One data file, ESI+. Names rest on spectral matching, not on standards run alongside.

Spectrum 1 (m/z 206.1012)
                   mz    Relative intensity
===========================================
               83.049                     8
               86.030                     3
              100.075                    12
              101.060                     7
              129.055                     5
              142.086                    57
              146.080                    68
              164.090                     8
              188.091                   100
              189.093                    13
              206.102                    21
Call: Ion formula C8H16NO5+; adduct and structure open. RT 0.4 min.
Peak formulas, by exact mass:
- 83.049: C5H7O+
- 100.075: C5H10NO+
- 101.060: C5H9O2+
- 129.055: C6H9O3+ (loss of C2H7NO2)
- 142.086: C7H12NO2+ (loss of CH2O2 + H2O)
- 146.080: C6H12NO3+ (loss of C2H4O2)
- 164.090: C6H14NO4+ (loss of C2H2O)
- 188.091: C8H14NO4+ (loss of H2O)
- 206.102: C8H16NO5+ (precursor)

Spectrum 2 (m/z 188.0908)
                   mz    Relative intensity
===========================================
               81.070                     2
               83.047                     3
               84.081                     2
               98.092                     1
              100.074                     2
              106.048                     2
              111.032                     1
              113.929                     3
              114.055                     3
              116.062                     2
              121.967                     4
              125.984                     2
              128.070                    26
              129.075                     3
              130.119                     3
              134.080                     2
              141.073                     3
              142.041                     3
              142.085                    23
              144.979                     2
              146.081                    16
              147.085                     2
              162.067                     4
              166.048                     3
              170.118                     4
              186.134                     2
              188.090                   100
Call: C8H14NO4+; most likely C8H13NO4 as [M+H]+. No structure assigned. RT 0.4 min.
Peak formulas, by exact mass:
- 81.070: C6H9+
- 84.081: C5H10N+
- 100.074: C5H10NO+ (loss of C3H4O3)
- 106.048: C3H8NO3+ (loss of C5H6O)
- 114.055: C5H8NO2+ (loss of C3H6O2)
- 128.070: C6H10NO2+ (loss of C2H4O2)
- 134.080: C5H12NO3+ (loss of C3H2O)
- 142.085: C7H12NO2+ (loss of CH2O2)
- 146.081: C6H12NO3+ (loss of C2H2O)
- 188.090: C8H14NO4+ (precursor)

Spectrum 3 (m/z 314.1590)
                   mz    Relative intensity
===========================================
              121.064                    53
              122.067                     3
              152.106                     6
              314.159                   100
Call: C15H24NO6+; most likely C15H23NO6 as [M+H]+. No structure assigned. RT 0.4 min.
Candidates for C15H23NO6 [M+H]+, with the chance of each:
- CNCCc1ccc(OC2OC(CO)C(O)C(O)C2O)cc1 (in silico) 0.23
- none of these 0.77
Peak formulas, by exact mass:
- 121.064: C8H9O+
- 152.106: C9H14NO+
- 314.159: C15H24NO6+ (precursor)

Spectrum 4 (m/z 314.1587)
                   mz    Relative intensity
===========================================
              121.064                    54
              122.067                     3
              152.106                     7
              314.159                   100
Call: C15H24NO6+; most likely C15H23NO6 as [M+H]+. No structure assigned. RT 0.4 min.
Candidates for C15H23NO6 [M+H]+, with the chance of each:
- CNCCc1ccc(OC2OC(CO)C(O)C(O)C2O)cc1 (in silico) 0.23
- none of these 0.77
Peak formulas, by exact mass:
- 121.064: C8H9O+
- 152.106: C9H14NO+
- 314.159: C15H24NO6+ (precursor)

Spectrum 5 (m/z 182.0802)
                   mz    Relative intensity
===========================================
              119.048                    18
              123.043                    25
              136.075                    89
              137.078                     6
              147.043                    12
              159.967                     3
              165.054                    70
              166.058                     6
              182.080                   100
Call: [M+H]+, C9H11NO3, NC(Cc1ccc(O)cc1)C(=O)O, Tyrosine [level 2]. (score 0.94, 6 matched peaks). RT 0.4 min.
Peak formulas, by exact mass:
- 119.048: C8H7O+ (loss of CH5NO2)
- 123.043: C7H7O2+ (loss of C2H5NO)
- 136.075: C8H10NO+ (loss of CH2O2)
- 147.043: C9H7O2+ (loss of H2O + NH3)
- 165.054: C9H9O3+ (loss of NH3)
- 182.080: C9H12NO3+ (precursor)

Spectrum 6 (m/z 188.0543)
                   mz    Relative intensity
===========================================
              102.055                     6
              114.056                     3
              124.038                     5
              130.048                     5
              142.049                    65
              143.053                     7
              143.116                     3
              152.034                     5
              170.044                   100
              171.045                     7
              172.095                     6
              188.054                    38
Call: Ion formula C7H10NO5+; adduct and structure open. RT 0.4 min.
Peak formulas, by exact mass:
- 102.055: C4H8NO2+ (loss of C3H2O3)
- 124.038: C6H6NO2+ (loss of CH2O2 + H2O)
- 130.048: C5H8NO3+ (loss of C2H2O2)
- 142.049: C6H8NO3+ (loss of CH2O2)
- 152.034: C7H6NO3+ (loss of 2 H2O)
- 170.044: C7H8NO4+ (loss of H2O)
- 188.054: C7H10NO5+ (precursor)

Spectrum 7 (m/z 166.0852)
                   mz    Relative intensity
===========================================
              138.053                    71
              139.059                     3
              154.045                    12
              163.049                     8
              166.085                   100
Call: C9H12NO2+; most likely C9H11NO2 as [M+H]+. No structure assigned. RT 0.6 min.
Candidates, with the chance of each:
- Ethyl 3-aminobenzoate, CCOC(=O)c1cccc(N)c1 as [M+H]+ 0.20
- benzocaine, CCOC(=O)c1ccc(N)cc1 as [M+H]+ 0.08
- ethyl 2-pyridin-1-ium-1-ylacetate, CCOC(=O)C[n+]1ccccc1 as [M]+ 0.08
- none of these 0.64
Peak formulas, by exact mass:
- 138.053: C7H8NO2+ (loss of C2H4)
- 166.085: C9H12NO2+ (precursor)

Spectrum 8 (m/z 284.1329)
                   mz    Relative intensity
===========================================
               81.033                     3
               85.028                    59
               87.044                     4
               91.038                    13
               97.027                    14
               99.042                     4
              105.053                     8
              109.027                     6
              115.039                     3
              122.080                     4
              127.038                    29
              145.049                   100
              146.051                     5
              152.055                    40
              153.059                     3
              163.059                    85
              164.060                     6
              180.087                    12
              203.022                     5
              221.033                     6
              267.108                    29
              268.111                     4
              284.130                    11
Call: Ion formula C10H22NO8+; adduct and structure open. RT 0.6 min.
Peak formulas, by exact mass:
- 85.028: C4H5O2+
- 91.038: C3H7O3+
- 97.027: C5H5O2+
- 105.053: C4H9O3+
- 109.027: C6H5O2+
- 127.038: C6H7O3+
- 145.049: C6H9O4+
- 152.055: C4H10NO5+
- 163.059: C6H11O5+
- 284.130: C10H22NO8+ (precursor)

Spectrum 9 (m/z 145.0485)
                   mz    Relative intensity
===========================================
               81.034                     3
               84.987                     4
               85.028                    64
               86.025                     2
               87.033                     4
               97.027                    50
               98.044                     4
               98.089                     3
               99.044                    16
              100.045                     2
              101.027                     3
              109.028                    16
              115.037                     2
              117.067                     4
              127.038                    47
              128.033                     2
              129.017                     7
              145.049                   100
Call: Ion formula C6H9O4+; adduct and structure open. RT 0.6 min.
Peak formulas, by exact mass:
- 81.034: C5H5O+ (loss of CH2O2 + H2O)
- 85.028: C4H5O2+ (loss of C2H4O2)
- 97.027: C5H5O2+ (loss of CH4O2)
- 99.044: C5H7O2+ (loss of CH2O2)
- 109.028: C6H5O2+ (loss of 2 H2O)
- 127.038: C6H7O3+ (loss of H2O)
- 129.017: C5H5O4+ (loss of CH4)
- 145.049: C6H9O4+ (precursor)

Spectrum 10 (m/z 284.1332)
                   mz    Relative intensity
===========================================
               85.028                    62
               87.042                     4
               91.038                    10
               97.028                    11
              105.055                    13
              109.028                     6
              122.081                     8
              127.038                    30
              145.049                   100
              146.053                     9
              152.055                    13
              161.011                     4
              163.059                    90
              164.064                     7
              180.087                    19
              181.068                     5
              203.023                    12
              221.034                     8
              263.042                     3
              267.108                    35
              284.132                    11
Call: C10H22NO8+; most likely C10H18O8 as [M+NH4]+. No structure assigned. RT 0.6 min.
Peak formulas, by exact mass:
- 85.028: C4H5O2+
- 91.038: C3H7O3+
- 97.028: C5H5O2+
- 105.055: C4H9O3+
- 109.028: C6H5O2+
- 127.038: C6H7O3+
- 145.049: C6H9O4+
- 152.055: C4H10NO5+
- 163.059: C6H11O5+
- 180.087: C6H14NO5+
- 181.068: C6H13O6+
- 267.108: C10H19O8+ (loss of NH3)
- 284.132: C10H22NO8+ (precursor)

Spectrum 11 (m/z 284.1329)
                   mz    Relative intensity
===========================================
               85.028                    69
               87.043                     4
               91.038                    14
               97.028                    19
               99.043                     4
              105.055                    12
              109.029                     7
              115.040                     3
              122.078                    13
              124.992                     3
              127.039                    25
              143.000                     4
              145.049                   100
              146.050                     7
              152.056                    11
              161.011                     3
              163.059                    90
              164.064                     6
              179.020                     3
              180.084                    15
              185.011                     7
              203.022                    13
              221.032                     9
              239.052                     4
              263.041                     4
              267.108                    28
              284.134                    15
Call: C10H22NO8+; most likely C10H18O8 as [M+NH4]+. No structure assigned. RT 0.6 min.
Peak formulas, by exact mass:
- 85.028: C4H5O2+
- 91.038: C3H7O3+
- 97.028: C5H5O2+
- 105.055: C4H9O3+
- 109.029: C6H5O2+
- 127.039: C6H7O3+
- 145.049: C6H9O4+
- 163.059: C6H11O5+
- 180.084: C6H14NO5+
- 267.108: C10H19O8+ (loss of NH3)
- 284.134: C10H22NO8+ (precursor)

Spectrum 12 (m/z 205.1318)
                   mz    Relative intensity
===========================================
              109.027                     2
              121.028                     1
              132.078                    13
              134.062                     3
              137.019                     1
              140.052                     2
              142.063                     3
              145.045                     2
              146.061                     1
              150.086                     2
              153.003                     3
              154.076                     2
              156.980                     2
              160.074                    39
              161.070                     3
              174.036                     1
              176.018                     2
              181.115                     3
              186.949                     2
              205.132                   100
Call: C12H17N2O+; most likely C12H16N2O as [M+H]+. No structure assigned. Likely class: Indoles and derivatives. RT 1.1 min.
Candidates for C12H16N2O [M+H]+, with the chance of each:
- Psilocin, CN(C)CCc1c[nH]c2cccc(O)c12 0.18
- Bufotenine, CN(C)CCc1c[nH]c2ccc(O)cc12 0.09
- none of these 0.73
Peak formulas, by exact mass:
- 142.063: C10H8N+ (loss of C2H9NO)
- 160.074: C10H10NO+ (loss of C2H7N)
- 161.070: C9H9N2O+ (loss of C3H8)
- 205.132: C12H17N2O+ (precursor)

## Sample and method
Organism or sample type: Citrus sinensis
MS platform: maXis 4G
Preparation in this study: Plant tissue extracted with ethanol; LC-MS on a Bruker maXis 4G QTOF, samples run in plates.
Genotype: rootstock: Swingle
Material: Leaf
Strain: Valencia
Hlb disease rating: 5
Data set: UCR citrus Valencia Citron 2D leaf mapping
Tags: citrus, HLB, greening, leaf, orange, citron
